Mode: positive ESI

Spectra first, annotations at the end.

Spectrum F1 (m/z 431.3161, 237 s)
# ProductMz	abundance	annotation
107.0836	102
109.1014	115	C8H13+
121.1006	108	C9H13+
129.0790	110
133.1012	115	C10H13+
143.0851	280	C11H11+
145.1026	139
159.1189	124
169.1018	212	C13H13+
183.1178	223	C14H15+
235.1691	157	C15H23O2+
237.1754	135
251.1800	143
267.1816	134
269.1920	166
287.1986	192	C19H27O2+
313.2220	132
377.2818	223	C27H37O+ (3 H2O lost)
378.2990	102
395.2946	999	C27H39O2+ (2 H2O lost)
396.2942	209
413.3074	402	C27H41O3+ (H2O lost)
Spectrum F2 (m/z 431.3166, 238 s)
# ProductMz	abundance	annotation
95.0847	48	C7H11+
165.1296	53
223.1465	59	C17H19+
229.1602	44
235.1718	137
236.1731	59
253.1956	40	C19H25+
269.1903	117	C19H25O+
271.2070	40	C19H27O+
287.2003	109	C19H27O2+
288.2006	46
313.2168	117	C21H29O2+
339.2325	62
367.3063	55
377.2822	250	C27H37O+ (3 H2O lost)
378.2928	62
395.2947	999	C27H39O2+ (2 H2O lost)
396.3006	255
397.3030	48
413.3071	418	C27H41O3+ (H2O lost)
414.3095	120
431.3161	192	precursor
Spectrum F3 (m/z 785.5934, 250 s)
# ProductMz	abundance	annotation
133.1013	32
135.1163	53	C10H15+
147.1173	29
149.1326	36
161.1321	32
163.1488	32
175.1479	27
189.1634	26
195.1376	33
201.1652	26
215.1799	60	C16H23+
221.1557	29
229.1945	24
247.1694	40	C16H23O2+
261.1855	25
275.1991	26
321.2583	25
339.2691	54	C24H35O+
357.2796	999	C24H37O2+
358.2822	248
359.2875	32
375.2888	101	C24H39O3+
Spectrum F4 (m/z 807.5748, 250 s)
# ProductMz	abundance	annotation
357.2773	142
358.2767	27
395.2241	34
413.2387	90
414.2426	31
415.2837	999
416.2868	236
417.2891	26
431.2466	119
432.2510	32
433.2940	151
434.2995	27
449.2557	156	C25H37O7+
467.2663	49	C25H39O8+
599.4193	22
608.4208	266
608.9224	113
609.4193	86
807.5735	25	precursor
Spectrum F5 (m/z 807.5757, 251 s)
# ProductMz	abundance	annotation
357.2804	178	C24H37O2+
358.2849	36
395.2271	48
413.2363	72
414.2371	23
415.2834	999
416.2875	275
417.2940	38
431.2499	106
432.2534	35
433.2937	174
434.2992	37
449.2587	105
450.2642	25
467.2681	40
608.4209	163
608.9232	133
609.4240	52
Spectrum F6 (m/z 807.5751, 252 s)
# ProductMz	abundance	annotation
357.2797	165	C24H37O2+
358.2821	33
395.2272	47
413.2671	298
414.2722	126
415.2831	999
416.2858	205
417.2933	35
429.2288	26
431.2464	112
432.2496	31
433.2945	170
434.3018	31
447.2479	34
449.2583	96
450.2650	33
467.2681	47
599.4174	32
608.4223	197
608.9242	141
609.4225	82
807.5740	37	precursor
Spectrum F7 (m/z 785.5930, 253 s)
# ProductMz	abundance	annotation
119.0853	25
133.1007	32
135.1168	40	C10H15+
147.1164	39
149.1321	34
161.1334	37
163.1483	33
175.1493	28
195.1382	37
215.1802	55	C16H23+
221.1541	36
243.2126	34
247.1698	41	C16H23O2+
261.1877	27
275.2012	34
339.2697	57	C24H35O+
355.2646	68	C24H35O2+
357.2801	999	C24H37O2+
358.2833	245
359.2872	35
373.2753	66	C24H37O3+
375.2900	100	C24H39O3+
Spectrum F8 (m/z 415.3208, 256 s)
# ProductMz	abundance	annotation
107.0837	35
119.0843	59	C9H11+
133.1018	44	C10H13+
145.1003	26
157.1061	26
161.1355	36
171.1180	27
213.1629	54	C16H21+
214.1659	25
215.1730	25
227.1800	61	C17H23+
239.1823	28
241.1972	90
255.2143	42
287.1989	74	C19H27O2+
289.2164	57	C19H29O2+
379.2998	39
397.3101	999	C27H41O2+ (H2O lost)
398.3160	194
399.3136	46
413.3158	63
415.3229	253
Spectrum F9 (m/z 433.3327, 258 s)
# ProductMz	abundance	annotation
97.1022	100	C7H13+
107.0899	74
119.0809	83
133.0986	103
135.1199	166
151.1104	94
161.1320	77	C12H17+
171.1215	77
213.1646	140	C16H21+
214.1766	140
221.1092	111
242.2273	77
255.1901	86
289.1096	71
289.2296	74
312.9409	106
321.2130	71
379.2972	131	C27H39O+ (3 H2O lost)
395.2932	88
397.3122	999	C27H41O2+ (2 H2O lost)
398.3123	200
415.3264	134
Spectrum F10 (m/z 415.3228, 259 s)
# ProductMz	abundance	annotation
107.0868	91
109.1000	76	C8H13+
119.0828	171
133.1006	192	C10H13+
143.0939	63
145.0982	114
146.0984	65
147.1159	116	C11H15+
151.1112	72	C10H15O+
157.1008	148	C12H13+
159.1189	91
198.1461	76
199.1507	97
201.1648	65	C15H21+
211.1491	112	C16H19+
213.0046	72
213.1644	74	C16H21+
227.1798	80	C17H23+
286.0357	101
397.3124	999	C27H41O2+ (H2O lost)
398.3137	223
415.3242	177	precursor
Spectrum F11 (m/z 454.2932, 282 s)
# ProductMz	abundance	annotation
198.0468	24
216.0633	79	C5H15NO6P+
275.2631	29
282.2792	85	C18H36NO+
283.2791	24
313.2754	999	C19H37O3+
314.2778	171
393.2414	43	C19H38O6P+ (C2H7NO lost)
394.2467	35
436.2837	62	C21H43NO6P+ (H2O lost)
437.2779	22
454.2942	104	precursor
Spectrum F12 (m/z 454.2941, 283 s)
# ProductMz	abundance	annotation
86.1046	44
128.0630	31
137.1383	30
139.0706	39
155.0101	42	C3H8O5P+
183.1314	40
185.0170	30
199.0983	30
216.0651	58
258.2449	37
282.2861	151
283.2839	51
313.2734	999	C19H37O3+
314.2769	300
331.1658	35
392.2054	31
393.2487	58
394.2347	32
411.3649	36
436.2787	52	C21H43NO6P+ (H2O lost)
437.2730	42
454.2998	77
Spectrum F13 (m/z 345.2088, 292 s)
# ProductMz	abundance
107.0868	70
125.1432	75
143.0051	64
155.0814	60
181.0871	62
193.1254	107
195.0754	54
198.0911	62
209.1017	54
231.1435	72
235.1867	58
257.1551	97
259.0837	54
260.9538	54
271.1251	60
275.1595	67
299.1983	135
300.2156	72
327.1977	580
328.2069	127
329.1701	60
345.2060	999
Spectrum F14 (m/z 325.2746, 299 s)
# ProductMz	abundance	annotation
81.0699	142	C6H9+
99.0807	114	C6H11O+
109.0976	155
123.1155	144
135.1192	127
151.1478	90	C11H19+
159.1169	112	C12H15+
165.1259	99
173.1051	88
175.1466	101
179.1454	198
193.1576	116	C13H21O+
194.1648	159
195.1688	88
197.1172	105	C11H17O3+
207.1765	226
225.1926	105
237.1876	92
277.2607	92
289.2542	638	C20H33O+ (2 H2O lost)
307.2647	999	C20H35O2+ (H2O lost)
308.2639	148
Spectrum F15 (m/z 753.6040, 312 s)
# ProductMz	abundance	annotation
81.0691	57	C6H9+
95.0849	61	C7H11+
109.1018	46	C8H13+
121.1017	79	C9H13+
135.1170	150	C10H15+
149.1331	179	C11H17+
163.1489	117	C12H19+
177.1655	74
189.1629	39
191.1798	48	C14H23+
195.1380	118	C12H19O2+
209.1542	68	C13H21O2+
223.1709	38
235.1697	40	C15H23O2+
249.1864	68
263.2007	62	C17H27O2+
277.2176	53	C18H29O2+
323.2768	88
341.2847	217	C24H37O+
359.2951	999	C24H39O2+
360.2990	269
361.3006	39
Spectrum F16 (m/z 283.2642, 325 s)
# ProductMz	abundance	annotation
83.0853	281	C6H11+
85.1015	241	C6H13+
95.0848	203	C7H11+
97.0997	280
107.0843	161	C8H11+
109.1001	184	C8H13+
111.0791	128
121.1011	155	C9H13+
125.0961	149	C8H13O+
135.1184	137
153.1253	157
163.1488	286
167.1422	236	C11H19O+
177.1651	268
181.1590	355	C12H21O+
191.1788	219
195.1759	227
209.1914	158
247.2417	966	C18H31+ (2 H2O lost)
265.2539	999	C18H33O+ (H2O lost)
266.2547	194
283.2634	203	precursor
Spectrum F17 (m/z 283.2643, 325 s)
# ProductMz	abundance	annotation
83.0854	152	C6H11+
85.1010	175	C6H13+
95.0856	134	C7H11+
97.0650	107	C6H9O+
97.1008	133	C7H13+
135.1174	178	C10H15+
139.1127	164	C9H15O+
149.1323	139	C11H17+
153.1270	117	C10H17O+
163.1489	227
167.1432	204	C11H19O+
177.1635	209
181.1595	203	C12H21O+
191.1797	163
195.1761	172
199.1702	117	C12H23O2+ (C6H12 lost)
209.1908	124	C14H25O+ (C4H10O lost)
247.2442	774
248.2466	155
265.2541	999	C18H33O+ (H2O lost)
266.2560	177
283.2637	294	precursor
Spectrum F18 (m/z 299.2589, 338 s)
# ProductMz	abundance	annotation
79.0550	45	C6H7+
81.0690	83	C6H9+
83.0857	78	C6H11+
95.0823	56
97.1000	201	C7H13+
105.0691	58	C8H9+
109.1014	76	C8H13+
111.1179	83
123.1170	125	C9H15+
125.1337	63
141.1279	464	C9H17O+
161.1319	48	C12H17+
193.1581	78
235.2433	108	C17H31+ (CH2O2 + H2O lost)
245.2277	190	C18H29+ (3 H2O lost)
246.2292	48
253.2534	499	C17H33O+ (CH2O2 lost)
254.2541	97
263.2362	295	C18H31O+ (2 H2O lost)
281.2455	114	C18H33O2+ (H2O lost)
282.2532	90
299.2595	999	precursor
Spectrum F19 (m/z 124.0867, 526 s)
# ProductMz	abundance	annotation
82.0649	13	C5H8N+ (CH2N2 lost)
83.0592	31	C4H7N2+ (C2H3N lost)
112.0417	22
124.0869	999	precursor
Spectrum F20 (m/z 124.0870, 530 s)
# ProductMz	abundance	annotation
83.0609	37	C4H7N2+ (C2H3N lost)
96.0373	23
107.0596	19	C6H7N2+ (NH3 lost)
115.9651	13
124.0874	999	precursor

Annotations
F1 (431.3161): The ion is C27H43O4+.
Possible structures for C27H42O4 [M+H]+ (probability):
  0.06 Cryptogenin, CC(CO)CCC(=O)C(C)C1C(=O)CC2C3CC=C4CC(O)CCC4(C)C3CCC21C
  0.04 CC1=C(CCC(C)CO)OC2CC3C4CCC5CC(O)CCC5(C)C4CC(=O)C3(C)C12
  0.90 other
F2 (431.3166): The ion is C27H43O4+. Class: Steroids and steroid derivatives.
F3 (785.5934): The ion is C48H81O8+.
F4 (807.5748): The ion is C48H80NaO8+. Class: Steroids and steroid derivatives.
F5 (807.5757): The ion is C48H80NaO8+. Class: Steroids and steroid derivatives.
F6 (807.5751): The ion is C48H80NaO8+. Class: Steroids and steroid derivatives.
F7 (785.5930): The ion is C48H81O8+. Class: Steroids and steroid derivatives.
F8 (415.3208): The ion is C27H43O3+. Class: Steroids and steroid derivatives.
F9 (433.3327): The ion is C27H45O4+. Class: Steroids and steroid derivatives.
F10 (415.3228): The ion is C27H43O3+. Class: Steroids and steroid derivatives.
F11 (454.2932): LPE 16:0, C21H44NO7P, [M+H]+; lysophosphatidylethanolamine by its class-specific fragments.
F12 (454.2941): Level 3: LPE 16:0 | C21H44NO7P | [M+H]+.
F13 (345.2088): Not annotated.
F14 (325.2746): The ion is C20H37O3+.
F15 (753.6040): The ion is C48H81O6+. Class: Steroids and steroid derivatives.
F16 (283.2642): The ion is C18H35O2+.
F17 (283.2643): The ion is C18H35O2+.
F18 (299.2589): The ion is C18H35O3+.
F19 (124.0867): The ion is C6H10N3+.
F20 (124.0870): The ion is C6H10N3+.
